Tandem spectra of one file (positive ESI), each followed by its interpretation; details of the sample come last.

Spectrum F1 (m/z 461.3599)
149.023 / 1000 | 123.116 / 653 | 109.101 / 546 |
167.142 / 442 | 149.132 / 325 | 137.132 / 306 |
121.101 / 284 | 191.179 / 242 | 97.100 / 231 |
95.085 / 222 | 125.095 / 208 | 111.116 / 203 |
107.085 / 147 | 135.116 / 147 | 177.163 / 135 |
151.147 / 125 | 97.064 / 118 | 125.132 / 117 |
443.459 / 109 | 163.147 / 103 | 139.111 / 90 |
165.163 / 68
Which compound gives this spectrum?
Ion formula C29H49O4+; adduct and structure open. (p = 0.94). Eluted at 3530 s.
Assigned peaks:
- m/z 95.085 C7H11+
- m/z 97.064 C6H9O+
- m/z 97.100 C7H13+
- m/z 107.085 C8H11+
- m/z 109.101 C8H13+
- m/z 111.116 C8H15+
- m/z 121.101 C9H13+
- m/z 123.116 C9H15+
- m/z 125.095 C8H13O+
- m/z 125.132 C9H17+
- m/z 135.116 C10H15+
- m/z 137.132 C10H17+
- m/z 139.111 C9H15O+
- m/z 149.023 C8H5O3+
- m/z 149.132 C11H17+
- m/z 151.147 C11H19+
- m/z 163.147 C12H19+
- m/z 165.163 C12H21+
- m/z 167.142 C11H19O+
- m/z 177.163 C13H21+
- m/z 191.179 C14H23+

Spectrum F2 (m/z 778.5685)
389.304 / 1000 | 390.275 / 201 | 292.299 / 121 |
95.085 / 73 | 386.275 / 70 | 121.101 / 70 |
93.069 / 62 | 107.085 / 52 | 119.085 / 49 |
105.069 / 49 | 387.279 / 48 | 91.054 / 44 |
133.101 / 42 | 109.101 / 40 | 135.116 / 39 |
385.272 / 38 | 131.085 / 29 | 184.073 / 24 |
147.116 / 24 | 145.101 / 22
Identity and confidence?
Ion formula C45H81NO7P+; adduct and structure open. (p = 0.96). Eluted at 3496 s.
Assigned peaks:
- m/z 91.054 C7H7+
- m/z 93.069 C7H9+
- m/z 95.085 C7H11+
- m/z 105.069 C8H9+
- m/z 107.085 C8H11+
- m/z 119.085 C9H11+
- m/z 121.101 C9H13+
- m/z 133.101 C10H13+
- m/z 292.299 C20H38N+
- m/z 389.304 C25H41O3+
- m/z 390.275 C20H41NO4P+

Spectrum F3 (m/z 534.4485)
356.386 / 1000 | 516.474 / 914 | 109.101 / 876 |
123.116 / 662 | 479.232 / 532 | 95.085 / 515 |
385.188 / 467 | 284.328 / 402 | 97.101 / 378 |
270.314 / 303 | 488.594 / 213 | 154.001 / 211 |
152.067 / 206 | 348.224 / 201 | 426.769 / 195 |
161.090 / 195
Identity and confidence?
Ion formula C33H60NO4+; adduct and structure open. (p = 0.92). Eluted at 3239 s.
Assigned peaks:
- m/z 95.085 C7H11+
- m/z 97.101 C7H13+
- m/z 109.101 C8H13+
- m/z 123.116 C9H15+
- m/z 270.314 C18H40N+
- m/z 356.386 C23H50NO+

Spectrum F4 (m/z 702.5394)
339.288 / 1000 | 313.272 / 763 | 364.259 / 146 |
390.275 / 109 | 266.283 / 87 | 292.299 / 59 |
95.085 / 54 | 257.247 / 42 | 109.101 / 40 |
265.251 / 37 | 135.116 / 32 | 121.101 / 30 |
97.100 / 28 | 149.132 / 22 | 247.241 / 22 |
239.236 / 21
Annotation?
Ion formula C39H77NO7P+; adduct and structure open. Class: Glycerophospholipids. (p = 0.99). Eluted at 3489 s.
Assigned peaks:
- m/z 95.085 C7H11+
- m/z 257.247 C16H33O2+
- m/z 266.283 C18H36N+
- m/z 292.299 C20H38N+
- m/z 313.272 C19H37O3+
- m/z 339.288 C21H39O3+
- m/z 364.259 C18H39NO4P+
- m/z 390.275 C20H41NO4P+

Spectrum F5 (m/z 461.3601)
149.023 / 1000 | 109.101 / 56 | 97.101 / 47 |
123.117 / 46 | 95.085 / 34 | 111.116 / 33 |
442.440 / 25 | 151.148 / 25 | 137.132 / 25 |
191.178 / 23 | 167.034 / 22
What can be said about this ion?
Ion formula C29H49O4+; adduct and structure open. (p = 0.98). Eluted at 3350 s.
Assigned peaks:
- m/z 97.101 C7H13+
- m/z 109.101 C8H13+
- m/z 123.117 C9H15+
- m/z 149.023 C8H5O3+

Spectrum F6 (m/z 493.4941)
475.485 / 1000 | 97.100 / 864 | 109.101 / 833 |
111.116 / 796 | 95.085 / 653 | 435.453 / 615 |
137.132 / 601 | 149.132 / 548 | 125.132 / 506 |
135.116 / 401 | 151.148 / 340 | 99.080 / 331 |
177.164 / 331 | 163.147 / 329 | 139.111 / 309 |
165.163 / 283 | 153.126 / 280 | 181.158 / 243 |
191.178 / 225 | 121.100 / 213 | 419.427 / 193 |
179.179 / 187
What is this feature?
Precursor ion composition C33H65O2+; no structure assigned. Eluted at 3643 s.
Assigned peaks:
- m/z 95.085 C7H11+
- m/z 97.100 C7H13+
- m/z 99.080 C6H11O+
- m/z 109.101 C8H13+
- m/z 111.116 C8H15+
- m/z 121.100 C9H13+
- m/z 125.132 C9H17+
- m/z 135.116 C10H15+
- m/z 137.132 C10H17+
- m/z 139.111 C9H15O+
- m/z 149.132 C11H17+
- m/z 151.148 C11H19+
- m/z 153.126 C10H17O+
- m/z 163.147 C12H19+
- m/z 165.163 C12H21+
- m/z 177.164 C13H21+
- m/z 179.179 C13H23+
- m/z 181.158 C12H21O+
- m/z 191.178 C14H23+
- m/z 435.453 C30H59O+ loss of C3H6O
- m/z 475.485 C33H63O+ loss of H2O

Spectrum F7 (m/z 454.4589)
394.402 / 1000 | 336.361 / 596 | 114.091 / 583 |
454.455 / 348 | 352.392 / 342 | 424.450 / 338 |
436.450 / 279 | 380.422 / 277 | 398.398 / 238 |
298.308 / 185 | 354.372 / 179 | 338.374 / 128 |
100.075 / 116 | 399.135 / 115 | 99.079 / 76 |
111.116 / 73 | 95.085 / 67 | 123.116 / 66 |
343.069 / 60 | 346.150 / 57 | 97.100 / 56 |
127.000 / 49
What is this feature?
Ion formula C29H60NO2+; adduct and structure open. (p = 0.99). Eluted at 3292 s.
Assigned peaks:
- m/z 95.085 C7H11+
- m/z 97.100 C7H13+
- m/z 99.079 C6H11O+
- m/z 100.075 C5H10NO+
- m/z 111.116 C8H15+
- m/z 114.091 C6H12NO+
- m/z 123.116 C9H15+
- m/z 298.308 C19H40NO+
- m/z 336.361 C23H46N+
- m/z 352.392 C24H50N+
- m/z 354.372 C23H48NO+
- m/z 380.422 C26H54N+ loss of C3H6O2
- m/z 394.402 C26H52NO+ loss of C3H8O
- m/z 398.398 C25H52NO2+ loss of C4H8
- m/z 424.450 C28H58NO+ loss of CH2O
- m/z 436.450 C29H58NO+ loss of H2O
- m/z 454.455 C29H60NO2+ precursor

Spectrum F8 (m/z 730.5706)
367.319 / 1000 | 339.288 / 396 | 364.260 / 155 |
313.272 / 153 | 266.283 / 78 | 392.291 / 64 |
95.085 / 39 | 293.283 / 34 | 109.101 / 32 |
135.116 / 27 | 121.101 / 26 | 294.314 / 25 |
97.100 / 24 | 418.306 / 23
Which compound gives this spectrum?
Ion formula C41H81NO7P+; adduct and structure open. Class: Glycerophospholipids. (p = 0.99). Eluted at 3662 s.
Assigned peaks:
- m/z 266.283 C18H36N+
- m/z 313.272 C19H37O3+
- m/z 339.288 C21H39O3+
- m/z 364.260 C18H39NO4P+
- m/z 367.319 C23H43O3+
- m/z 392.291 C20H43NO4P+

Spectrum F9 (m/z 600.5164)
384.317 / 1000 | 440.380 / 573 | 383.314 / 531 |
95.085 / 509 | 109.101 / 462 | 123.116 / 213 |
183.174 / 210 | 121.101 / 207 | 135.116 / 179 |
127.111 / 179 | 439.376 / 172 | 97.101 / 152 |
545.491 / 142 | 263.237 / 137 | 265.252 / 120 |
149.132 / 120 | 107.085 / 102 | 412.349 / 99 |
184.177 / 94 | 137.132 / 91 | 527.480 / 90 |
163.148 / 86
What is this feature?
Lipid: TG 32:0 (C35H66O6, [M+NH4]+). Only the total of carbons and double bonds is known. Eluted at 3648 s.
Assigned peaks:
- m/z 95.085 C7H11+
- m/z 97.101 C7H13+
- m/z 107.085 C8H11+
- m/z 109.101 C8H13+
- m/z 121.101 C9H13+
- m/z 123.116 C9H15+
- m/z 127.111 C8H15O+
- m/z 135.116 C10H15+
- m/z 137.132 C10H17+
- m/z 149.132 C11H17+
- m/z 163.148 C12H19+
- m/z 183.174 C12H23O+
- m/z 263.237 C18H31O+
- m/z 265.252 C18H33O+
- m/z 383.314 C23H43O4+
- m/z 439.376 C27H51O4+

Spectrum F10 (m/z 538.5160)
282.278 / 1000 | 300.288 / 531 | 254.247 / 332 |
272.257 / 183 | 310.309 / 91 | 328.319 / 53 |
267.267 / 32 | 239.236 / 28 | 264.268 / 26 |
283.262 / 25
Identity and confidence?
Ion C34H68NO3+, likely [M+H]+ of C34H67NO3; structure open. (p = 0.98). Eluted at 3608 s.
Ranked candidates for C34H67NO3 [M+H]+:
- 2-(hexadecanoylamino)ethyl hexadecanoate, CCCCCCCCCCCCCCCC(=O)NCCOC(=O)CCCCCCCCCCCCCCC: 0.25
- N-hexadecanoyl-N-(2-hydroxyethyl)hexadecanamide, CCCCCCCCCCCCCCCC(=O)N(CCO)C(=O)CCCCCCCCCCCCCCC: 0.06
- none of these: 0.69
Assigned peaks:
- m/z 254.247 C16H32NO+
- m/z 272.257 C16H34NO2+
- m/z 282.278 C18H36NO+
- m/z 300.288 C18H38NO2+
- m/z 310.309 C20H40NO+
- m/z 328.319 C20H42NO2+

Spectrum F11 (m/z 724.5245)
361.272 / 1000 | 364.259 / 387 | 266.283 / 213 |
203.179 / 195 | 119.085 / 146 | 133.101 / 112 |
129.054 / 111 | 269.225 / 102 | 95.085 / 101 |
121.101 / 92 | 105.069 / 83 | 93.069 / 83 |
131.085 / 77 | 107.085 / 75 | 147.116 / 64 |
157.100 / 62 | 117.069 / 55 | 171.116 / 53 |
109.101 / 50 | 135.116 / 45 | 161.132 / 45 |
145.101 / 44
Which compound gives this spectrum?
Ion formula C41H75NO7P+; adduct and structure open. (p = 1.00). Eluted at 3393 s.
Assigned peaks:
- m/z 93.069 C7H9+
- m/z 95.085 C7H11+
- m/z 105.069 C8H9+
- m/z 107.085 C8H11+
- m/z 109.101 C8H13+
- m/z 117.069 C9H9+
- m/z 119.085 C9H11+
- m/z 121.101 C9H13+
- m/z 129.054 C6H9O3+
- m/z 131.085 C10H11+
- m/z 133.101 C10H13+
- m/z 135.116 C10H15+
- m/z 145.101 C11H13+
- m/z 147.116 C11H15+
- m/z 157.100 C12H13+
- m/z 161.132 C12H17+
- m/z 171.116 C13H15+
- m/z 203.179 C15H23+
- m/z 266.283 C18H36N+
- m/z 269.225 C20H29+
- m/z 361.272 C23H37O3+
- m/z 364.259 C18H39NO4P+

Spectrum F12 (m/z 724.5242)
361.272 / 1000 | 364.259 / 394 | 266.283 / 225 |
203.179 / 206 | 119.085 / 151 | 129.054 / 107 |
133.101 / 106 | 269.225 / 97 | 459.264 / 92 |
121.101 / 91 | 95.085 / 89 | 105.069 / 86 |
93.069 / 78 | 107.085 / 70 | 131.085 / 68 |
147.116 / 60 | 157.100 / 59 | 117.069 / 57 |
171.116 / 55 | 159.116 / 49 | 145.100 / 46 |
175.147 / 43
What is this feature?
Ion formula C41H75NO7P+; adduct and structure open. (p = 1.00). Eluted at 3332 s.
Assigned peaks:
- m/z 93.069 C7H9+
- m/z 95.085 C7H11+
- m/z 105.069 C8H9+
- m/z 107.085 C8H11+
- m/z 117.069 C9H9+
- m/z 119.085 C9H11+
- m/z 121.101 C9H13+
- m/z 129.054 C6H9O3+
- m/z 131.085 C10H11+
- m/z 133.101 C10H13+
- m/z 145.100 C11H13+
- m/z 147.116 C11H15+
- m/z 157.100 C12H13+
- m/z 159.116 C12H15+
- m/z 171.116 C13H15+
- m/z 175.147 C13H19+
- m/z 203.179 C15H23+
- m/z 266.283 C18H36N+
- m/z 269.225 C20H29+
- m/z 361.272 C23H37O3+
- m/z 364.259 C18H39NO4P+

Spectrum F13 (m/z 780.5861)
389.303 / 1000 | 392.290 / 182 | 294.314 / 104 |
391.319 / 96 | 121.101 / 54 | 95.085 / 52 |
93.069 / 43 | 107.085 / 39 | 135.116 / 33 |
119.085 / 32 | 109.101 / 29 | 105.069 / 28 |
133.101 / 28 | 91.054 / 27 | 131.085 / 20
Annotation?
Ion formula C45H83NO7P+; adduct and structure open. (p = 1.00). Eluted at 3656 s.
Assigned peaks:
- m/z 93.069 C7H9+
- m/z 95.085 C7H11+
- m/z 121.101 C9H13+
- m/z 294.314 C20H40N+
- m/z 389.303 C25H41O3+
- m/z 391.319 C25H43O3+
- m/z 392.290 C20H43NO4P+

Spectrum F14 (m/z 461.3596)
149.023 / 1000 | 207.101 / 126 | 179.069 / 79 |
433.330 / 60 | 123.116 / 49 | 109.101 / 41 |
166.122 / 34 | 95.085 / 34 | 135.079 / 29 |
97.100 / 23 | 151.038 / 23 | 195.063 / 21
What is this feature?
Ion formula C29H49O4+; adduct and structure open. (p = 0.96). Eluted at 3224 s.
Assigned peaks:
- m/z 109.101 C8H13+
- m/z 123.116 C9H15+
- m/z 149.023 C8H5O3+
- m/z 179.069 C10H11O3+
- m/z 207.101 C12H15O3+
- m/z 433.330 C27H45O4+ loss of C2H4

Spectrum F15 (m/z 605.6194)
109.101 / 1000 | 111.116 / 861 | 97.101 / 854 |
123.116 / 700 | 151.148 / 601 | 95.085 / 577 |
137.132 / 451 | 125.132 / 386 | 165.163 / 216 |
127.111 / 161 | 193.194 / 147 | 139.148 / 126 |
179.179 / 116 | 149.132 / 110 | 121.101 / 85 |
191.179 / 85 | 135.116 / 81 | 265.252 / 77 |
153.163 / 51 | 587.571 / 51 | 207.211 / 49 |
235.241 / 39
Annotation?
Ion C41H81O2+, likely [M+H]+ of C41H80O2; structure open. (p = 0.77). Eluted at 3693 s.
Assigned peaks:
- m/z 95.085 C7H11+
- m/z 97.101 C7H13+
- m/z 109.101 C8H13+
- m/z 111.116 C8H15+
- m/z 121.101 C9H13+
- m/z 123.116 C9H15+
- m/z 125.132 C9H17+
- m/z 127.111 C8H15O+
- m/z 135.116 C10H15+
- m/z 137.132 C10H17+
- m/z 139.148 C10H19+
- m/z 149.132 C11H17+
- m/z 151.148 C11H19+
- m/z 153.163 C11H21+
- m/z 165.163 C12H21+
- m/z 179.179 C13H23+
- m/z 191.179 C14H23+
- m/z 193.194 C14H25+
- m/z 265.252 C18H33O+

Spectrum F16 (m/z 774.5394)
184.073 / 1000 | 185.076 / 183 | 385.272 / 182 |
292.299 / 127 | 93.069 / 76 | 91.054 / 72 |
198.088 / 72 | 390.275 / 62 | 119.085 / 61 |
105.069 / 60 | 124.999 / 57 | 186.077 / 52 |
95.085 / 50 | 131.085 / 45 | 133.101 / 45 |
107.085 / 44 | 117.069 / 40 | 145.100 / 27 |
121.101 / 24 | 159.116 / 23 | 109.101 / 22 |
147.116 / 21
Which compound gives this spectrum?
Ion formula C45H77NO7P+; adduct and structure open. (p = 0.99). Eluted at 3345 s.
Assigned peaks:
- m/z 91.054 C7H7+
- m/z 93.069 C7H9+
- m/z 95.085 C7H11+
- m/z 105.069 C8H9+
- m/z 107.085 C8H11+
- m/z 119.085 C9H11+
- m/z 124.999 C2H6O4P+
- m/z 131.085 C10H11+
- m/z 133.101 C10H13+
- m/z 184.073 C5H15NO4P+
- m/z 198.088 C6H17NO4P+
- m/z 292.299 C20H38N+
- m/z 385.272 C25H37O3+
- m/z 390.275 C20H41NO4P+

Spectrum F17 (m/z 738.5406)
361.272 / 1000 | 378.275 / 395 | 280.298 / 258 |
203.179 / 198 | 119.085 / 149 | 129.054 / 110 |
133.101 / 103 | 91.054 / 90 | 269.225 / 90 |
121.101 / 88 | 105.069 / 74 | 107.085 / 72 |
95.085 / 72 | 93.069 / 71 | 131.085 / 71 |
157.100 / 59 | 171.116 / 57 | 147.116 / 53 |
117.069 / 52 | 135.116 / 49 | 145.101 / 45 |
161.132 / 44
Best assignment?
Ion formula C42H77NO7P+; adduct and structure open. Class: Glycerophospholipids. (p = 1.00). Eluted at 3462 s.
Assigned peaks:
- m/z 91.054 C7H7+
- m/z 93.069 C7H9+
- m/z 95.085 C7H11+
- m/z 105.069 C8H9+
- m/z 107.085 C8H11+
- m/z 117.069 C9H9+
- m/z 119.085 C9H11+
- m/z 121.101 C9H13+
- m/z 129.054 C6H9O3+
- m/z 131.085 C10H11+
- m/z 133.101 C10H13+
- m/z 135.116 C10H15+
- m/z 145.101 C11H13+
- m/z 147.116 C11H15+
- m/z 157.100 C12H13+
- m/z 161.132 C12H17+
- m/z 171.116 C13H15+
- m/z 203.179 C15H23+
- m/z 269.225 C20H29+
- m/z 280.298 C19H38N+
- m/z 361.272 C23H37O3+
- m/z 378.275 C19H41NO4P+

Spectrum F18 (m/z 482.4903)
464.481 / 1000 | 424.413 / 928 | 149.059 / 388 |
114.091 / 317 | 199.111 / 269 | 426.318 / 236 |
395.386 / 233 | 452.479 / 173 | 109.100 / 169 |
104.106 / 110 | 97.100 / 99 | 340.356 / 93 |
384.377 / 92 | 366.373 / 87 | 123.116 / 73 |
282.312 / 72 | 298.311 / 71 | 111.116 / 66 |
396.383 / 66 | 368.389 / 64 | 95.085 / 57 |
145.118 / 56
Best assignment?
C31H64NO2+ fits the precursor and fragments; [M+H]+ of C31H63NO2. Structure not assigned. Eluted at 3448 s.
Assigned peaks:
- m/z 95.085 C7H11+
- m/z 97.100 C7H13+
- m/z 104.106 C5H14NO+
- m/z 109.100 C8H13+
- m/z 111.116 C8H15+
- m/z 114.091 C6H12NO+
- m/z 123.116 C9H15+
- m/z 340.356 C22H46NO+
- m/z 395.386 C26H51O2+ loss of C5H13N
- m/z 396.383 C25H50NO2+ loss of C6H14
- m/z 424.413 C27H54NO2+ loss of C4H10
- m/z 452.479 C30H62NO+ loss of CH2O
- m/z 464.481 C31H62NO+ loss of H2O

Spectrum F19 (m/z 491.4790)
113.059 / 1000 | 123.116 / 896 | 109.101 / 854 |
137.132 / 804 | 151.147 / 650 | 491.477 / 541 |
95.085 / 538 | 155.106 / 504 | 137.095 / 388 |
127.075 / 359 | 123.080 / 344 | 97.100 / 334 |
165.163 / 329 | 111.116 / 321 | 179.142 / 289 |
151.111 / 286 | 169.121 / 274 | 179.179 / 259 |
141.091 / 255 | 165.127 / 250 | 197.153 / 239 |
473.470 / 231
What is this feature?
Tentative composition C33H63O2+. (p = 0.79). Eluted at 3504 s.
Assigned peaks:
- m/z 95.085 C7H11+
- m/z 97.100 C7H13+
- m/z 109.101 C8H13+
- m/z 111.116 C8H15+
- m/z 113.059 C6H9O2+
- m/z 123.080 C8H11O+
- m/z 123.116 C9H15+
- m/z 127.075 C7H11O2+
- m/z 137.095 C9H13O+
- m/z 137.132 C10H17+
- m/z 141.091 C8H13O2+
- m/z 151.111 C10H15O+
- m/z 151.147 C11H19+
- m/z 155.106 C9H15O2+
- m/z 165.127 C11H17O+
- m/z 165.163 C12H21+
- m/z 169.121 C10H17O2+
- m/z 179.142 C12H19O+
- m/z 179.179 C13H23+
- m/z 197.153 C12H21O2+
- m/z 473.470 C33H61O+ loss of H2O
- m/z 491.477 C33H63O2+ precursor

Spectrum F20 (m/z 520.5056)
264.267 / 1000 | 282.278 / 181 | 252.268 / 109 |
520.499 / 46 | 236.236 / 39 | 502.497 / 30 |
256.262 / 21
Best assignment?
[M+H-H2O]+ of Cer 18:1;O2/16:0, C34H67NO3 (rule-based lipid annotation). Eluted at 3429 s.
Assigned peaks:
- m/z 252.268 C17H34N+
- m/z 264.267 C18H34N+
- m/z 282.278 C18H36NO+

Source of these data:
Organism: Homo sapiens
Instrument: LTQ Orbitrap Velos
Study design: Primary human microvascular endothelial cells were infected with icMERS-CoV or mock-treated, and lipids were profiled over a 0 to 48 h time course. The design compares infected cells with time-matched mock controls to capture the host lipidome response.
Sample metadata: extract: MPLEx chloroform phase (lipids); material: primary human microvascular endothelial cells; time: 48 h; treatment: icMERS-CoV infection; method: lipidomics, positive mode, HSS T3 column, LTQ Orbitrap Velos
Title: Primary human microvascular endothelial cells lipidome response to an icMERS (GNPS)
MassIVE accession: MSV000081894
